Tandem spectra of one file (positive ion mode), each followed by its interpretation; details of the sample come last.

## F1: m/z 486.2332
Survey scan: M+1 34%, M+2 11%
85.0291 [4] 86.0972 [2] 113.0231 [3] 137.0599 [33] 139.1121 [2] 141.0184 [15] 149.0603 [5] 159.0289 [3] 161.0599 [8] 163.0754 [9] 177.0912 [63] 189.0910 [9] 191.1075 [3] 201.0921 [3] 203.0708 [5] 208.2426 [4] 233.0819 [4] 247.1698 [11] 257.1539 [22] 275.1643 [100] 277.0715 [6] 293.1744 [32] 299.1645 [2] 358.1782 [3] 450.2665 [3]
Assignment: Likely formula C23H32O10 ([M+NH4]+, ion C23H36NO10+). (p = 0.97). Elutes at 175 s. CE 30.
Assigned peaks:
137.0599: C8H9O2+
141.0184: C6H5O4+
149.0603: C9H9O2+
161.0599: C10H9O2+
163.0754: C10H11O2+
177.0912: C11H13O2+
189.0910: C12H13O2+
203.0708: C12H11O3+
233.0819: C13H13O4+
247.1698: C16H23O2+
257.1539: C17H21O2+
275.1643: C17H23O3+
293.1744: C17H25O4+

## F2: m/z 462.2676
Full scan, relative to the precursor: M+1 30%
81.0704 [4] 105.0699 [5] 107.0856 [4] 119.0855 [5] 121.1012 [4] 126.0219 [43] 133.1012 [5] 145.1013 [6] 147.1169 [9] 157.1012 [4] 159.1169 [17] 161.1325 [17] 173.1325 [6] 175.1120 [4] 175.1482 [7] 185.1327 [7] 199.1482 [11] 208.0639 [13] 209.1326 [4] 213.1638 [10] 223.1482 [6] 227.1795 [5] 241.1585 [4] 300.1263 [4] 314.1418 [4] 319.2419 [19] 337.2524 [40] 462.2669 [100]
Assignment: Level 3: related to the [M+H-2H2O]+ ion of taurohyocholic acid, CC(CCC(=O)NCCS(=O)(=O)O)C1CCC2C3C(O)C(O)C4CC(O)CCC4(C)C3CCC12C, with -H2O (-18.0106 Da). That gives C26H40NO4S+. The link is tentative. Elutes at 176 s. CE 30.
Assigned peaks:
105.0699: C8H9+
119.0855: C9H11+
126.0219: C2H8NO3S+
133.1012: C10H13+
145.1013: C11H13+
147.1169: C11H15+
157.1012: C12H13+
159.1169: C12H15+
161.1325: C12H17+
173.1325: C13H17+
175.1120: C12H15O+
175.1482: C13H19+
185.1327: C14H17+
199.1482: C15H19+
208.0639: C7H14NO4S+
209.1326: C16H17+
213.1638: C16H21+
223.1482: C17H19+
227.1795: C17H23+
241.1585: C17H21O+
300.1263: C14H22NO4S+
314.1418: C15H24NO4S+
319.2419: C24H31+
337.2524: C24H33O+
462.2669: C26H40NO4S+ precursor

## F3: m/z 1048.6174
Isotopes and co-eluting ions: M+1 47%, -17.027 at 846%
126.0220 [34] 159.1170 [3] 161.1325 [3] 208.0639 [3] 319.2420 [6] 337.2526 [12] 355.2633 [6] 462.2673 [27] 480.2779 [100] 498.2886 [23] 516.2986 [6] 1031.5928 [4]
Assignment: The ion is C52H94N3O14S2+. This ion alone may not settle the call. (p = 0.98). Elutes at 176 s. CE 30.
Assigned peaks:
126.0220: C2H8NO3S+
355.2633: C24H35O2+
480.2779: C26H42NO5S+
498.2886: C26H44NO6S+
516.2986: C26H46NO7S+

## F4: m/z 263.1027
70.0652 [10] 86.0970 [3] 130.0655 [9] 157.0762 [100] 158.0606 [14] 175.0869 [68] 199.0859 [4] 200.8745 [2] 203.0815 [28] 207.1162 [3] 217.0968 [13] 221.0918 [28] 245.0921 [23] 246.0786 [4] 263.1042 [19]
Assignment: Likely formula C13H14N2O4 ([M+H]+, ion C13H15N2O4+). (p = 0.98). Elutes at 177 s. CE 30.
Ranked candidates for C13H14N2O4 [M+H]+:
0.40 CC(=O)N1C(C(=O)O)CC2(O)c3ccccc3NC12
0.16 2-acetamido-3-(2-oxo-1,3-dihydroindol-3-yl)propanoic acid, CC(=O)NC(CC1C(=O)Nc2ccccc21)C(=O)O
0.44 something else
Assigned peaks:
70.0652: C4H8N+
130.0655: C9H8N+
157.0762: C10H9N2+
158.0606: C10H8NO+
175.0869: C10H11N2O+ loss of C3H4O3
203.0815: C11H11N2O2+ loss of C2H4O2
217.0968: C12H13N2O2+ loss of CH2O2
221.0918: C11H13N2O3+ loss of C2H2O
245.0921: C13H13N2O3+ loss of H2O
263.1042: C13H15N2O4+ precursor

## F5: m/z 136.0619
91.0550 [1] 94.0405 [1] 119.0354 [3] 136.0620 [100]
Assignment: The ion is C5H6N5+. (p = 1.00). Elutes at 177 s. CE 30.
Assigned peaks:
94.0405: C4H4N3+ loss of CH2N2
119.0354: C5H3N4+ loss of NH3
136.0620: C5H6N5+ precursor

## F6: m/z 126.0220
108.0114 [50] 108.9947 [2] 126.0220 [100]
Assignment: The ion is C2H8NO3S+. Possibly formed in the source. (p = 1.00). Elutes at 178 s. CE 30.
Assigned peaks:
108.0114: C2H6NO2S+ loss of H2O
126.0220: C2H8NO3S+ precursor

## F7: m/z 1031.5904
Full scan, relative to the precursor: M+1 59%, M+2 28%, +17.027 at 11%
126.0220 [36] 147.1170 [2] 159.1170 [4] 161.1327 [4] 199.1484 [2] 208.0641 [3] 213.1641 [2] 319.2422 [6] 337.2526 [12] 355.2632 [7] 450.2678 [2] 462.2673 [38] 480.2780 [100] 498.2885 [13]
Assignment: The ion is C52H91N2O14S2+. Class: Steroids and steroid derivatives. (p = 1.00). Elutes at 178 s. CE 30.
Ranked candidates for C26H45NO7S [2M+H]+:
0.30 taurohyocholic acid, CC(CCC(=O)NCCS(=O)(=O)O)C1CCC2C3C(O)C(O)C4CC(O)CCC4(C)C3CCC12C
0.70 something else
Assigned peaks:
126.0220: C2H8NO3S+
159.1170: C12H15+
355.2632: C24H35O2+
462.2673: C26H40NO4S+
480.2780: C26H42NO5S+
498.2885: C26H44NO6S+

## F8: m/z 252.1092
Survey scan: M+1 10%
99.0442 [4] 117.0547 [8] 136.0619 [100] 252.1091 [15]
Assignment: [M+H]+, C10H13N5O3, Nc1ncnc2c1ncn2C1CC(O)C(CO)O1, Deoxyadenosine [level 2]. Elutes at 178 s. CE 30.
Assigned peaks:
99.0442: C5H7O2+
117.0547: C5H9O3+ from *C1CC(O)C(CO)O1
136.0619: C5H6N5+ protonated adenine
252.1091: C10H14N5O3+ precursor

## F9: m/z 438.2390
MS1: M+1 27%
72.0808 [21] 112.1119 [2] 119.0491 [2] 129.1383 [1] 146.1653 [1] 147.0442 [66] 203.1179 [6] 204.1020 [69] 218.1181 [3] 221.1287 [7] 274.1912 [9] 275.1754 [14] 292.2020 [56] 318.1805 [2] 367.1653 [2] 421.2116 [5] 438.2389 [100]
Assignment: [M+H]+ of C25H31N3O4. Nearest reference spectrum Dicoumaroyl Spermidine, O=C(C=Cc1ccc(O)cc1)NCCCCNCCCNC(=O)C=Cc1ccc(O)cc1; the fit is partial, so an isomer is as likely. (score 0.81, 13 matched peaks). Elutes at 179 s. CE 30.
Assigned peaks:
72.0808: C4H10N+
119.0491: C8H7O+
129.1383: C7H17N2+
146.1653: C7H20N3+
147.0442: C9H7O2+
203.1179: C12H15N2O+
204.1020: C12H14NO2+
221.1287: C12H17N2O2+
274.1912: C16H24N3O+
275.1754: C16H23N2O2+
292.2020: C16H26N3O2+
421.2116: C25H29N2O4+ loss of NH3
438.2389: C25H32N3O4+ precursor

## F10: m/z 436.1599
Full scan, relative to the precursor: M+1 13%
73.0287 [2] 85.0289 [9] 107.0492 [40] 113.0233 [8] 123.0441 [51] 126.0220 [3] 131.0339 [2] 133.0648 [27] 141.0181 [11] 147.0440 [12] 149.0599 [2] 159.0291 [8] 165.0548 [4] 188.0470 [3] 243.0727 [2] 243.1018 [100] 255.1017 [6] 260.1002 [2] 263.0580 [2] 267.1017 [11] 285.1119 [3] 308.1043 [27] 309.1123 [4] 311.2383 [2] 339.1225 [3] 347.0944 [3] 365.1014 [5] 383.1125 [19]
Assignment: Likely formula C21H22O9 ([M+NH4]+, ion C21H26NO9+). (p = 0.98). Elutes at 179 s. CE 30.
Ranked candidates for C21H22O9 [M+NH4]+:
0.27 Equol 7-O-glucuronide, O=C(O)C1OC(Oc2ccc3c(c2)OCC(c2ccc(O)cc2)C3)C(O)C(O)C1O
0.09 Equol 4'-O-glucuronide, O=C(O)C1OC(Oc2ccc(C3COc4cc(O)ccc4C3)cc2)C(O)C(O)C1O
0.64 something else
Assigned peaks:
85.0289: C4H5O2+
107.0492: C7H7O+
113.0233: C5H5O3+
123.0441: C7H7O2+
133.0648: C9H9O+
141.0181: C6H5O4+
147.0440: C9H7O2+
159.0291: C6H7O5+
165.0548: C9H9O3+
243.1018: C15H15O3+
255.1017: C16H15O3+
267.1017: C17H15O3+
308.1043: C19H16O4+•
365.1014: C21H17O6+ loss of H9NO3
383.1125: C21H19O7+ loss of 2 H2O + NH3

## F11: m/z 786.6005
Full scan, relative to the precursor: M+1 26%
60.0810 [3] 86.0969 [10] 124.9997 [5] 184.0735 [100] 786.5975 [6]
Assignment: PC 36:2, C44H84NO8P, [M+H]+; phosphatidylcholine by its class-specific fragments. Elutes at 179 s. CE 30.
Assigned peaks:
86.0969: C5H12N+
124.9997: C2H6O4P+
184.0735: C5H15NO4P+
786.5975: C44H85NO8P+ precursor

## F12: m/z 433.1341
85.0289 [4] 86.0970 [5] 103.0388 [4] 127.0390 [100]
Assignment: Likely formula C18H24O12 ([M+H]+, ion C18H25O12+). (p = 0.97). Elutes at 179 s. CE 30.
Ranked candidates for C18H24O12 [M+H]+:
0.30 Licoagroside B, Cc1occc(=O)c1OC1OC(COC(=O)CC(C)(O)CC(=O)O)C(O)C(O)C1O
0.70 something else
Assigned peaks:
127.0390: C6H7O3+

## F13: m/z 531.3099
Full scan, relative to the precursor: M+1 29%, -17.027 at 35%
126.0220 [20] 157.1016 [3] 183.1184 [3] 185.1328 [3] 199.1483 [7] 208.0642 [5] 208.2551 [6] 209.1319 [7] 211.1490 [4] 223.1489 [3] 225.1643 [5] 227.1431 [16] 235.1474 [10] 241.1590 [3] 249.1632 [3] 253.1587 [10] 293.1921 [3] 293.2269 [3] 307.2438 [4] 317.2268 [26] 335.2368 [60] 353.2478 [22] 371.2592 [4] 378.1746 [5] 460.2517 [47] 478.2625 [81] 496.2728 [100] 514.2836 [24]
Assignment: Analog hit: a known compound | CC(CCC(=O)O)C1CCC2C3C(O)CC4CC(NCCS(=O)(=O)O)CCC4(C)C3CC(O)C12C | [M+NH4]+ | delta -2.0157 | -H2. That gives C26H43NO7S ([M+NH4]+). Treat the relationship as a lead only. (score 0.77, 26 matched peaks). Elutes at 180 s. CE 30.
Assigned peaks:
126.0220: C2H8NO3S+
157.1016: C12H13+
185.1328: C14H17+
199.1483: C15H19+
211.1490: C16H19+
223.1489: C17H19+
225.1643: C17H21+
227.1431: C16H19O+
460.2517: C26H38NO4S+ loss of H9NO3
478.2625: C26H40NO5S+ loss of 2 H2O + NH3
496.2728: C26H42NO6S+ loss of H2O + NH3
514.2836: C26H44NO7S+ loss of NH3

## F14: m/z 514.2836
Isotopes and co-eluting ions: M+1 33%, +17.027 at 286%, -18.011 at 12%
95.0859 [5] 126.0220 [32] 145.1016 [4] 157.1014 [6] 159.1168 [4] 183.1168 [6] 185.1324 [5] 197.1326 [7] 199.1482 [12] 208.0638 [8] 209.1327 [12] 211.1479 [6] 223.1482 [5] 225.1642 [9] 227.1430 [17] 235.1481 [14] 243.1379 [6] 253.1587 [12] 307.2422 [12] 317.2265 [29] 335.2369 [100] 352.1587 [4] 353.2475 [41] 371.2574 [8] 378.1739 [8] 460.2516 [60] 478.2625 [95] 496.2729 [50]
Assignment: The ion is C26H44NO7S+. Class: Steroids and steroid derivatives. (p = 1.00). Elutes at 180 s. CE 30.
Assigned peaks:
95.0859: C7H11+
126.0220: C2H8NO3S+
145.1016: C11H13+
157.1014: C12H13+
183.1168: C14H15+
185.1324: C14H17+
197.1326: C15H17+
199.1482: C15H19+
208.0638: C7H14NO4S+
209.1327: C16H17+
211.1479: C16H19+
223.1482: C17H19+
225.1642: C17H21+
227.1430: C16H19O+
235.1481: C18H19+
243.1379: C16H19O2+
253.1587: C18H21O+
307.2422: C23H31+
317.2265: C24H29+
335.2369: C24H31O+
352.1587: C18H26NO4S+
353.2475: C24H33O2+
371.2574: C24H35O3+
460.2516: C26H38NO4S+ loss of 3 H2O
478.2625: C26H40NO5S+ loss of 2 H2O
496.2729: C26H42NO6S+ loss of H2O

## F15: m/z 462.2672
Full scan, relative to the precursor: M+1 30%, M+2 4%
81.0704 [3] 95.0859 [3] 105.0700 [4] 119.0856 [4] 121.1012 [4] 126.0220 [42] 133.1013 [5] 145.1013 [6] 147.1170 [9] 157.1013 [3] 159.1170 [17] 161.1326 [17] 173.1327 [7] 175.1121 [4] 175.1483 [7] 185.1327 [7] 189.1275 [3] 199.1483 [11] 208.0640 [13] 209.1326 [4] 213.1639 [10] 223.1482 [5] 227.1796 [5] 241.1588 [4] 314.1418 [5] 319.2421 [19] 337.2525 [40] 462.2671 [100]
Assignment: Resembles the [M+H-2H2O]+ spectrum of taurohyocholic acid (CC(CCC(=O)NCCS(=O)(=O)O)C1CCC2C3C(O)C(O)C4CC(O)CCC4(C)C3CCC12C, m/z 480.2778); the precursor differs by -H2O. That gives C26H40NO4S+. The formula is firmer than the structure. Elutes at 181 s. CE 30.
Assigned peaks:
105.0700: C8H9+
119.0856: C9H11+
126.0220: C2H8NO3S+
133.1013: C10H13+
145.1013: C11H13+
147.1170: C11H15+
157.1013: C12H13+
159.1170: C12H15+
161.1326: C12H17+
173.1327: C13H17+
175.1121: C12H15O+
175.1483: C13H19+
185.1327: C14H17+
189.1275: C13H17O+
199.1483: C15H19+
208.0640: C7H14NO4S+
209.1326: C16H17+
213.1639: C16H21+
223.1482: C17H19+
227.1796: C17H23+
241.1588: C17H21O+
314.1418: C15H24NO4S+
319.2421: C24H31+
337.2525: C24H33O+
462.2671: C26H40NO4S+ precursor

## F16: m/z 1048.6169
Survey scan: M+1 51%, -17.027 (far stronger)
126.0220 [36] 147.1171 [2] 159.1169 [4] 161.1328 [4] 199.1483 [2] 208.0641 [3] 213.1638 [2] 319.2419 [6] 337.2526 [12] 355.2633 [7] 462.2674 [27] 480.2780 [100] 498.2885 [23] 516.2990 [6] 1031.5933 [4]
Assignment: The ion is C52H94N3O14S2+. This ion alone may not settle the call. (p = 0.98). Elutes at 181 s. CE 30.
Assigned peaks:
126.0220: C2H8NO3S+
355.2633: C24H35O2+
480.2780: C26H42NO5S+
498.2885: C26H44NO6S+
516.2990: C26H46NO7S+

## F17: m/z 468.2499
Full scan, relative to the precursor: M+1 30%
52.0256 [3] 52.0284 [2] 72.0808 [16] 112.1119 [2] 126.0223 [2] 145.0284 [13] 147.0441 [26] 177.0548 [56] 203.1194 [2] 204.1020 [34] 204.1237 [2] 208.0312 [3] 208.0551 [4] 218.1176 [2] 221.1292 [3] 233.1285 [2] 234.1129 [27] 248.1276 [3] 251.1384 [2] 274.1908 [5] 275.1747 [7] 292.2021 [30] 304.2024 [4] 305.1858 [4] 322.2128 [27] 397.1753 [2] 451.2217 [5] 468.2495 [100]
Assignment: The ion is C26H34N3O5+. (p = 0.99). Elutes at 182 s. CE 30.
Assigned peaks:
72.0808: C4H10N+
145.0284: C9H5O2+
147.0441: C9H7O2+
177.0548: C10H9O3+
204.1020: C12H14NO2+
221.1292: C12H17N2O2+
234.1129: C13H16NO3+
248.1276: C14H18NO3+
251.1384: C13H19N2O3+
274.1908: C16H24N3O+
275.1747: C16H23N2O2+
292.2021: C16H26N3O2+
304.2024: C17H26N3O2+
305.1858: C17H25N2O3+
322.2128: C17H28N3O3+
397.1753: C22H25N2O5+ loss of C4H9N
468.2495: C26H34N3O5+ precursor

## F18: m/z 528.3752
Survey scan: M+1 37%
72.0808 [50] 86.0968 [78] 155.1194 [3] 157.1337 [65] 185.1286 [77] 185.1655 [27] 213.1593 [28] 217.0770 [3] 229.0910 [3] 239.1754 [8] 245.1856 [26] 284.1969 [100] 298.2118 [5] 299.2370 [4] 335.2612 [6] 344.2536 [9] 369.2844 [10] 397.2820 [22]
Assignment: Likely formula C26H49N5O6 ([M+H]+, ion C26H50N5O6+). (p = 0.99). Elutes at 182 s. CE 30.
Assigned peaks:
72.0808: C4H10N+
86.0968: C5H12N+
157.1337: C8H17N2O+
185.1286: C9H17N2O2+
185.1655: C10H21N2O+
213.1593: C11H21N2O2+
239.1754: C13H23N2O2+
245.1856: C12H25N2O3+
284.1969: C14H26N3O3+
298.2118: C15H28N3O3+
397.2820: C20H37N4O4+

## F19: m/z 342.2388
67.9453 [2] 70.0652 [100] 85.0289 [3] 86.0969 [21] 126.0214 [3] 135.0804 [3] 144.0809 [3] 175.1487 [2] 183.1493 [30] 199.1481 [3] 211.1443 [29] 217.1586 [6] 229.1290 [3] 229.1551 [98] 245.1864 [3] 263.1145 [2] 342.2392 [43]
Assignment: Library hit: diprotin A; C17H31N3O4; [M+H]+; CCC(C)C(N)C(=O)N1CCCC1C(=O)NC(C(=O)O)C(C)CC. Stereochemistry is not determined. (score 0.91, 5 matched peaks). Elutes at 182 s. CE 30.
Assigned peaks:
70.0652: C4H8N+
86.0969: C5H12N+
183.1493: C10H19N2O+
211.1443: C11H19N2O2+
229.1551: C11H21N2O3+
342.2392: C17H32N3O4+ precursor

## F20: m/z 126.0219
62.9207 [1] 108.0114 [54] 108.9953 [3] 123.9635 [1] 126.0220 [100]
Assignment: The ion is C2H8NO3S+. Possibly formed in the source. (p = 1.00). Elutes at 183 s. CE 30.
Assigned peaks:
108.0114: C2H6NO2S+ loss of H2O
108.9953: C2H5O3S+ loss of NH3
126.0220: C2H8NO3S+ precursor

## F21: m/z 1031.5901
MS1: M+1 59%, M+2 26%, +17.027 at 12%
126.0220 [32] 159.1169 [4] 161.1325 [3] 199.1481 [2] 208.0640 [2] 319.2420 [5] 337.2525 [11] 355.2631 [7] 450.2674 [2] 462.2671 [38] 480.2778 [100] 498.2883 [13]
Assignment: The ion is C52H91N2O14S2+. (p = 1.00). Elutes at 184 s. CE 30.
Ranked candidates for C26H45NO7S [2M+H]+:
0.30 taurohyocholic acid, CC(CCC(=O)NCCS(=O)(=O)O)C1CCC2C3C(O)C(O)C4CC(O)CCC4(C)C3CCC12C
0.70 something else
Assigned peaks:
126.0220: C2H8NO3S+
159.1169: C12H15+
355.2631: C24H35O2+
462.2671: C26H40NO4S+
480.2778: C26H42NO5S+
498.2883: C26H44NO6S+

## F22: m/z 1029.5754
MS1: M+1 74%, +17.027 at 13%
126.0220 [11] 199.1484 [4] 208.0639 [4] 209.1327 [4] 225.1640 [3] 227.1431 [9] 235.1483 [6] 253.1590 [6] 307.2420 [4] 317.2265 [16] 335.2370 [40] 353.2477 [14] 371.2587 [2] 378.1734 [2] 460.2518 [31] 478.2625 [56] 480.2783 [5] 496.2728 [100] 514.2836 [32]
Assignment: Not annotated. Elutes at 184 s. CE 30.

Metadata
Mass spectrometer: Thermo Q Exactive HF hybrid Orbitrap
Study design: Mice of the genetically resistant CBA/J strain were switched for two days to a free L-amino acid diet, a casein diet or vivarium chow, without infection. Small intestinal content metabolomics asks how dietary amino acids change the gut metabolome that supports Salmonella Typhimurium colonization.
Run details: run type: pooled QC; chromatography: HILIC; XBridge BEH Amide (100 x 2.1mm,2.5um); material: Feces
Study: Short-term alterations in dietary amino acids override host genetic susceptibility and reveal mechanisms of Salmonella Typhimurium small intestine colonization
